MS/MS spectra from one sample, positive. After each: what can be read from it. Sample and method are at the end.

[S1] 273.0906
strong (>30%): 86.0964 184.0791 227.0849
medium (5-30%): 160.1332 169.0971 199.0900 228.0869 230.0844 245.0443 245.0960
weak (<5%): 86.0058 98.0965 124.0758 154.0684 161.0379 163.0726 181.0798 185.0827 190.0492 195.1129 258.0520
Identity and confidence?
Ion C11H17N2O4S+, likely [M+H]+ of C11H16N2O4S; structure open. Likely class: Carboxylic acids and derivatives. Confidence 0.75. Retention 229 s.
Peak assignments: m/z 245.0960 C10H17N2O3S+ loss of CO; m/z 230.0844 C10H16NO3S+ loss of HNCO; m/z 227.0849 C10H15N2O2S+ loss of CH2O2; m/z 199.0900 C9H15N2OS+ loss of C2H2O3; m/z 195.1129 C10H15N2O2+ loss of CH2O2S; m/z 184.0791 C9H14NOS+ loss of C2H3NO3; m/z 181.0798 C9H13N2S+ loss of C2H4O4; m/z 169.0971 C8H13N2O2+; m/z 124.0758 C7H10NO+; m/z 98.0965 C6H12N+; m/z 86.0964 C5H12N+

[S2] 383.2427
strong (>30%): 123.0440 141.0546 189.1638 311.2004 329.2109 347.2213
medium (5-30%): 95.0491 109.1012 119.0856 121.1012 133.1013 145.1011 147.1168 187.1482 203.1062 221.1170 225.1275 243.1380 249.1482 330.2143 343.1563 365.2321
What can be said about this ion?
Composition C21H35O6+; not identified further. Likely class: Prenol lipids. Confidence 1.00. Retention 228 s.
Peak assignments: m/z 365.2321 C21H33O5+ loss of H2O; m/z 347.2213 C21H31O4+ loss of 2 H2O; m/z 329.2109 C21H29O3+ loss of 3 H2O; m/z 311.2004 C21H27O2+ loss of H8O4; m/z 249.1482 C15H21O3+; m/z 221.1170 C13H17O3+; m/z 203.1062 C13H15O2+; m/z 189.1638 C14H21+; m/z 187.1482 C14H19+; m/z 147.1168 C11H15+; m/z 145.1011 C11H13+; m/z 141.0546 C7H9O3+; m/z 133.1013 C10H13+; m/z 123.0440 C7H7O2+; m/z 121.1012 C9H13+; m/z 119.0856 C9H11+; m/z 109.1012 C8H13+; m/z 95.0491 C6H7O+

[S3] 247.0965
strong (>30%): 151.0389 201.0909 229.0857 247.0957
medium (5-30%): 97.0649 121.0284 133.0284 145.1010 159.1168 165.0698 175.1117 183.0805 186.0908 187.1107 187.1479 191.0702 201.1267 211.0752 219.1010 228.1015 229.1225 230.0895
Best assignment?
Composition C14H15O4+; not identified further. Confidence 1.00. Retention 230 s.
Peak assignments: m/z 247.0957 C14H15O4+ precursor; m/z 229.0857 C14H13O3+ loss of H2O; m/z 219.1010 C13H15O3+ loss of CO; m/z 211.0752 C14H11O2+ loss of 2 H2O; m/z 201.0909 C13H13O2+ loss of CH2O2; m/z 191.0702 C11H11O3+ loss of C3H4O; m/z 183.0805 C13H11O+ loss of CH2O2 + H2O; m/z 175.1117 C12H15O+ loss of C2O3; m/z 165.0698 C13H9+ loss of CH6O4; m/z 159.1168 C12H15+ loss of C2O4; m/z 151.0389 C8H7O3+ loss of C6H8O; m/z 145.1010 C11H13+; m/z 133.0284 C8H5O2+; m/z 121.0284 C7H5O2+; m/z 97.0649 C6H9O+

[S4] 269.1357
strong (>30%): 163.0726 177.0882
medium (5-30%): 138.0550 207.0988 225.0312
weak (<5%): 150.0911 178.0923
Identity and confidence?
Composition C12H22NaO5+; not identified further. This ion alone may not settle the call. Confidence 0.90. Retention 230 s.
Peak assignments: m/z 207.0988 C10H16NaO3+ loss of C2H6O2; m/z 177.0882 C9H14NaO2+ loss of C3H8O3; m/z 163.0726 C8H12NaO2+

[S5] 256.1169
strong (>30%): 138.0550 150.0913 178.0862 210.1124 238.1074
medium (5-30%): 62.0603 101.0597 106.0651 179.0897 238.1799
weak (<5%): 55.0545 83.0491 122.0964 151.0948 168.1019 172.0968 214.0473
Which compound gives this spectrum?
Ion C12H18NO5+, likely [M+H]+ of C12H17NO5; structure open. Confidence 0.96. Retention 246 s.
Peak assignments: m/z 238.1074 C12H16NO4+ loss of H2O; m/z 210.1124 C11H16NO3+ loss of CH2O2; m/z 178.0862 C10H12NO2+ loss of C2H6O3; m/z 172.0968 C8H14NO3+ loss of C4H4O2; m/z 168.1019 C9H14NO2+ loss of C3H4O3; m/z 150.0913 C9H12NO+; m/z 138.0550 C7H8NO2+; m/z 106.0651 C7H8N+; m/z 101.0597 C5H9O2+; m/z 62.0603 C2H8NO+

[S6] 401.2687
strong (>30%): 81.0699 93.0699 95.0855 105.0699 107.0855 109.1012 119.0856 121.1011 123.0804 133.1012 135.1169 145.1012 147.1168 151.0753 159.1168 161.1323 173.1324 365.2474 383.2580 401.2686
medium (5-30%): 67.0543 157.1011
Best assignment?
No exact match. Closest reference: terpestacin, CC1=CCC2(C)C(=O)C(=O)C(=C(C)CO)C2CCC(C)C(O)CCC(C)=CCC1 ([M+H]+ 403.2843), shifted by -2.0157 (-H2). Formula C25H36O4, [M+H]+. Likely change: two fewer hydrogens (one more ring or double bond). The scaffold is a hypothesis. Retention 243 s.
Peak assignments: m/z 401.2686 C25H37O4+ precursor; m/z 383.2580 C25H35O3+ loss of H2O; m/z 365.2474 C25H33O2+ loss of 2 H2O; m/z 173.1324 C13H17+; m/z 161.1323 C12H17+; m/z 159.1168 C12H15+; m/z 157.1011 C12H13+; m/z 151.0753 C9H11O2+; m/z 147.1168 C11H15+; m/z 145.1012 C11H13+; m/z 135.1169 C10H15+; m/z 133.1012 C10H13+; m/z 123.0804 C8H11O+; m/z 121.1011 C9H13+; m/z 119.0856 C9H11+; m/z 109.1012 C8H13+; m/z 107.0855 C8H11+; m/z 105.0699 C8H9+; m/z 95.0855 C7H11+; m/z 93.0699 C7H9+; m/z 81.0699 C6H9+

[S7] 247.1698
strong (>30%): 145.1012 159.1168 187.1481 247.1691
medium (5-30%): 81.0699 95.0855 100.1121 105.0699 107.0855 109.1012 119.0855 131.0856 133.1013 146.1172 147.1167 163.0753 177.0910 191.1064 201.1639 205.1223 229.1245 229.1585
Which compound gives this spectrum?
Composition C16H23O2+; not identified further. Confidence 1.00. Retention 247 s.
Peak assignments: m/z 247.1691 C16H23O2+ precursor; m/z 229.1585 C16H21O+ loss of H2O; m/z 205.1223 C13H17O2+ loss of C3H6; m/z 201.1639 C15H21+ loss of CH2O2; m/z 191.1064 C12H15O2+ loss of C4H8; m/z 187.1481 C14H19+ loss of C2H4O2; m/z 177.0910 C11H13O2+ loss of C5H10; m/z 163.0753 C10H11O2+ loss of C6H12; m/z 159.1168 C12H15+ loss of C4H8O2; m/z 147.1167 C11H15+; m/z 145.1012 C11H13+; m/z 133.1013 C10H13+; m/z 131.0856 C10H11+; m/z 119.0855 C9H11+; m/z 109.1012 C8H13+; m/z 107.0855 C8H11+; m/z 105.0699 C8H9+; m/z 95.0855 C7H11+; m/z 81.0699 C6H9+

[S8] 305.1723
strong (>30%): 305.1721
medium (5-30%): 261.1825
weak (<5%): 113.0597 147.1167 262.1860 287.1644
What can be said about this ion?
Ion C16H26NaO4+, likely [M+Na]+ of C16H26O4; structure open. Confidence 0.97. Retention 244 s.
Peak assignments: m/z 305.1721 C16H26NaO4+ precursor; m/z 261.1825 C15H26NaO2+ loss of CO2; m/z 147.1167 C11H15+; m/z 113.0597 C6H9O2+

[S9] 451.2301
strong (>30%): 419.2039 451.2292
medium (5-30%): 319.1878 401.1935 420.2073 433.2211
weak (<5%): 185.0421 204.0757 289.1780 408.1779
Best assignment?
Ion C22H36NaO8+, likely [M+Na]+ of C22H36O8; structure open. Confidence 0.98. Retention 254 s.
Peak assignments: m/z 451.2292 C22H36NaO8+ precursor; m/z 433.2211 C22H34NaO7+ loss of H2O; m/z 419.2039 C21H32NaO7+ loss of CH4O; m/z 319.1878 C17H28NaO4+; m/z 289.1780 C16H26NaO3+

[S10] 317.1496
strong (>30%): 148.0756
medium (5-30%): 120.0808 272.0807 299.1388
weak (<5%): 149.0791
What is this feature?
Best ion formula, uncertain: C17H21N2O4+. Confidence 0.81. Retention 230 s.
Peak assignments: m/z 299.1388 C17H19N2O3+ loss of H2O; m/z 148.0756 C9H10NO+; m/z 120.0808 C8H10N+

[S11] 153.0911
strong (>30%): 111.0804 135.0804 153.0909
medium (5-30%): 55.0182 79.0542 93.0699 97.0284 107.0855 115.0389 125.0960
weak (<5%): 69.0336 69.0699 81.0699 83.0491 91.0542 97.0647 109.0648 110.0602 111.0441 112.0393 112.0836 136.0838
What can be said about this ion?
Composition C9H13O2+; not identified further. Confidence 1.00. Retention 232 s.
Peak assignments: m/z 153.0909 C9H13O2+ precursor; m/z 135.0804 C9H11O+ loss of H2O; m/z 125.0960 C8H13O+ loss of CO; m/z 111.0804 C7H11O+ loss of C2H2O; m/z 111.0441 C6H7O2+ loss of C3H6; m/z 109.0648 C7H9O+ loss of C2H4O; m/z 107.0855 C8H11+ loss of CH2O2; m/z 97.0647 C6H9O+ loss of C3H4O; m/z 97.0284 C5H5O2+ loss of C4H8; m/z 93.0699 C7H9+ loss of C2H4O2; m/z 91.0542 C7H7+ loss of C2H6O2; m/z 83.0491 C5H7O+ loss of C4H6O; m/z 81.0699 C6H9+ loss of C3H4O2; m/z 79.0542 C6H7+ loss of C3H6O2; m/z 69.0699 C5H9+ loss of C4H4O2; m/z 69.0336 C4H5O+ loss of C5H8O; m/z 55.0182 C3H3O+ loss of C6H10O

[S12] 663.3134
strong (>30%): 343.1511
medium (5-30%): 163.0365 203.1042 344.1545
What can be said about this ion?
Composition C36H48NaO10+; not identified further. Confidence 0.92. Retention 231 s.
Peak assignments: m/z 343.1511 C18H24NaO5+; m/z 203.1042 C11H16NaO2+; m/z 163.0365 C7H8NaO3+

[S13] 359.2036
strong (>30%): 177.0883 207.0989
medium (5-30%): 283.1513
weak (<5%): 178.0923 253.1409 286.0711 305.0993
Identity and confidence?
Composition C14H27N6O5+; not identified further. Likely class: Organonitrogen compounds. Confidence 0.97. Retention 229 s.
Peak assignments: m/z 283.1513 C11H19N6O3+ loss of C3H8O2; m/z 177.0883 C7H9N6+
Chance of each structure for C14H28N6O6 [M+H-H2O]+: COCN(CO)c1nc(N(COC)COC)nc(N(COC)COC)n1 (0.30); not listed (0.70)

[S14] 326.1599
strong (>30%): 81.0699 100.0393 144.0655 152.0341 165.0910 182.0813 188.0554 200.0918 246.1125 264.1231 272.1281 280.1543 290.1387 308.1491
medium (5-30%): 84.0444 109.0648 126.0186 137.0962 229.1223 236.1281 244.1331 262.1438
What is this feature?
Ion C16H24NO6+, likely [M+H]+ of C16H23NO6; structure open. Confidence 0.98. Retention 232 s.
Peak assignments: m/z 308.1491 C16H22NO5+ loss of H2O; m/z 290.1387 C16H20NO4+ loss of 2 H2O; m/z 280.1543 C15H22NO4+ loss of CH2O2; m/z 272.1281 C16H18NO3+ loss of 3 H2O; m/z 264.1231 C14H18NO4+ loss of C2H6O2; m/z 262.1438 C15H20NO3+ loss of CH2O2 + H2O; m/z 246.1125 C14H16NO3+ loss of C2H8O3; m/z 244.1331 C15H18NO2+ loss of CH6O4; m/z 236.1281 C13H18NO3+ loss of C3H6O3; m/z 229.1223 C15H17O2+ loss of CH7NO4; m/z 200.0918 C9H14NO4+; m/z 188.0554 C7H10NO5+; m/z 182.0813 C9H12NO3+; m/z 165.0910 C10H13O2+; m/z 152.0341 C7H6NO3+; m/z 144.0655 C6H10NO3+; m/z 137.0962 C9H13O+; m/z 126.0186 C5H4NO3+; m/z 109.0648 C7H9O+; m/z 100.0393 C4H6NO2+; m/z 84.0444 C4H6NO+; m/z 81.0699 C6H9+

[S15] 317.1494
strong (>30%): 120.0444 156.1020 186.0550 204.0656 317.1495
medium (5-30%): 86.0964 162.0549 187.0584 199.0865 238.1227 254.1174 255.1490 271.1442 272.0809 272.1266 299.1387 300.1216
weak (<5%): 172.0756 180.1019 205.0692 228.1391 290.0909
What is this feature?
Ion C17H21N2O4+, likely [M+H]+ of C17H20N2O4; structure open. Confidence 0.80. Retention 254 s.
Peak assignments: m/z 317.1495 C17H21N2O4+ precursor; m/z 299.1387 C17H19N2O3+ loss of H2O; m/z 271.1442 C16H19N2O2+ loss of CH2O2; m/z 255.1490 C16H19N2O+ loss of CH2O3; m/z 254.1174 C16H16NO2+ loss of CH5NO2; m/z 238.1227 C16H16NO+ loss of CH5NO3; m/z 204.0656 C11H10NO3+; m/z 199.0865 C12H11N2O+; m/z 186.0550 C11H8NO2+; m/z 180.1019 C10H14NO2+; m/z 172.0756 C11H10NO+; m/z 162.0549 C9H8NO2+; m/z 156.1020 C8H14NO2+; m/z 120.0444 C7H6NO+; m/z 86.0964 C5H12N+

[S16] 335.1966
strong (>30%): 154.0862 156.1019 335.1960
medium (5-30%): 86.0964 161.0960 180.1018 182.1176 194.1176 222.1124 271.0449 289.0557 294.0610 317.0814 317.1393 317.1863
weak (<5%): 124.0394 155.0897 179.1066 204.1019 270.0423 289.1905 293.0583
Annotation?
Ion C18H27N2O4+, likely [M+H]+ of C18H26N2O4; structure open. Confidence 0.82. Retention 250 s.
Peak assignments: m/z 335.1960 C18H27N2O4+ precursor; m/z 317.1863 C18H25N2O3+ loss of H2O; m/z 289.1905 C17H25N2O2+ loss of CH2O2; m/z 222.1124 C12H16NO3+; m/z 204.1019 C12H14NO2+; m/z 194.1176 C11H16NO2+; m/z 182.1176 C10H16NO2+; m/z 180.1018 C10H14NO2+; m/z 161.0960 C11H13O+; m/z 156.1019 C8H14NO2+; m/z 154.0862 C8H12NO2+; m/z 124.0394 C6H6NO2+; m/z 86.0964 C5H12N+

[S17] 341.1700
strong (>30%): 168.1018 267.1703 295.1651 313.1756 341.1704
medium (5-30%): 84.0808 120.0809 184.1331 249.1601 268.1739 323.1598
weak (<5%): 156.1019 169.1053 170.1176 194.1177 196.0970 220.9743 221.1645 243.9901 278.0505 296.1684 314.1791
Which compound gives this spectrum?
Ion C16H25N2O6+, likely [M+H]+ of C16H24N2O6; structure open. Confidence 0.87. Retention 249 s.
Peak assignments: m/z 341.1704 C16H25N2O6+ precursor; m/z 323.1598 C16H23N2O5+ loss of H2O; m/z 313.1756 C15H25N2O5+ loss of CO; m/z 295.1651 C15H23N2O4+ loss of CH2O2; m/z 267.1703 C14H23N2O3+ loss of C2H2O3; m/z 249.1601 C14H21N2O2+ loss of C2H4O4; m/z 221.1645 C13H21N2O+; m/z 196.0970 C10H14NO3+; m/z 194.1177 C11H16NO2+; m/z 184.1331 C10H18NO2+; m/z 168.1018 C9H14NO2+; m/z 156.1019 C8H14NO2+; m/z 120.0809 C8H10N+; m/z 84.0808 C5H10N+

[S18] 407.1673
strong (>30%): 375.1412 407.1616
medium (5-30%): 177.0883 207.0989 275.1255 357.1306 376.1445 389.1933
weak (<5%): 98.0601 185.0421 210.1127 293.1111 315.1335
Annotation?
Ion C19H28NaO8+, likely [M+Na]+ of C19H28O8; structure open. Confidence 0.96. Retention 250 s.
Peak assignments: m/z 375.1412 C18H24NaO7+ loss of CH4O; m/z 275.1255 C14H20NaO4+; m/z 207.0989 C10H16NaO3+; m/z 177.0883 C9H14NaO2+

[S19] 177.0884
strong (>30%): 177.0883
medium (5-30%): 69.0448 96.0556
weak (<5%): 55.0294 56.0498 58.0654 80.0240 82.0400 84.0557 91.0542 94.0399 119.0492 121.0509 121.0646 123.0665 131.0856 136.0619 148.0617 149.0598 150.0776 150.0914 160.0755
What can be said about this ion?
Composition C7H9N6+; not identified further. Confidence 0.99. Retention 228 s.
Peak assignments: m/z 177.0883 C7H9N6+ precursor; m/z 150.0776 C6H8N5+ loss of HCN; m/z 148.0617 C6H6N5+ loss of CH3N; m/z 136.0619 C5H6N5+ loss of C2H3N; m/z 123.0665 C5H7N4+ loss of C2H2N2; m/z 121.0509 C5H5N4+ loss of C2H4N2; m/z 96.0556 C4H6N3+ loss of C3H3N3; m/z 94.0399 C4H4N3+ loss of C3H5N3; m/z 84.0557 C3H6N3+ loss of C4H3N3; m/z 82.0400 C3H4N3+ loss of C4H5N3; m/z 80.0240 C3H2N3+ loss of C4H7N3; m/z 69.0448 C3H5N2+; m/z 56.0498 C3H6N+; m/z 55.0294 C2H3N2+

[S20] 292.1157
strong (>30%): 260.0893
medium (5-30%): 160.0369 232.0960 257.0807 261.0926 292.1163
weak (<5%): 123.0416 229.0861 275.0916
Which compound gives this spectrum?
Ion C13H19NNaO5+, likely [M+Na]+ of C13H19NO5; structure open. Confidence 0.90. Retention 245 s.
Peak assignments: m/z 292.1163 C13H19NNaO5+ precursor; m/z 260.0893 C12H15NNaO4+ loss of CH4O; m/z 232.0960 C13H14NO3+ loss of H5NaO2; m/z 160.0369 C7H7NNaO2+; m/z 123.0416 C5H8NaO2+

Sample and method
Organism: Alternaria
Instrument: Q Exactive
Study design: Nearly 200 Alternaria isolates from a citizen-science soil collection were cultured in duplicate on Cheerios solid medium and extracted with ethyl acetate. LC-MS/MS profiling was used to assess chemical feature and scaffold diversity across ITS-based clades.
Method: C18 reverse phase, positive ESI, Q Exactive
Material: fungal culture extract
Time: 3 weeks
Extract: ethyl acetate
Data set: Chemical and Genetic Fungal Diversity
Tags: LCMS, ALTERNARIA
